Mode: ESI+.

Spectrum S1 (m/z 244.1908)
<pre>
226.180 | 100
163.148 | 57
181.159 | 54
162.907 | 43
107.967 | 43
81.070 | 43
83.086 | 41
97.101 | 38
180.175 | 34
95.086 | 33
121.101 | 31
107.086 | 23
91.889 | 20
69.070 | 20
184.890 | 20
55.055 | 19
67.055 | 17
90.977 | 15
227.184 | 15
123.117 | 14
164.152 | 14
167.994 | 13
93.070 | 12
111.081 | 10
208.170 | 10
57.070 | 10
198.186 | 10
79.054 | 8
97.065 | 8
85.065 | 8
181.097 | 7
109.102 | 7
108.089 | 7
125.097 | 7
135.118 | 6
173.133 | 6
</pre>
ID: Likely formula C13H25NO3 ([M+H]+, ion C13H26NO3+). Confidence 0.82. Retention time: 420 s.
Fragment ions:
- 55.055: C4H7+
- 57.070: C4H9+
- 67.055: C5H7+
- 69.070: C5H9+
- 79.054: C6H7+
- 81.070: C6H9+
- 83.086: C6H11+
- 85.065: C5H9O+
- 93.070: C7H9+
- 95.086: C7H11+
- 97.065: C6H9O+
- 97.101: C7H13+
- 107.086: C8H11+
- 109.102: C8H13+
- 111.081: C7H11O+
- 121.101: C9H13+
- 123.117: C9H15+
- 125.097: C8H13O+
- 135.118: C10H15+
- 163.148: C12H19+
- 173.133: C13H17+
- 180.175: C12H22N+
- 181.159: C12H21O+
- 198.186: C12H24NO+
- 208.170: C13H22NO+
- 226.180: C13H24NO2+

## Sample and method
Sample origin: Lactobacillus plantarum
Acquired on: Q Exactive
Preparation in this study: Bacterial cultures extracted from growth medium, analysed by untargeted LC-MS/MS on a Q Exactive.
Sample: strain: G000203855 | Lactiplantibacillus plantarum ATCC BAA 793; time: 72 h; material: bacterial culture; treatment: no bile acids (control)
Project: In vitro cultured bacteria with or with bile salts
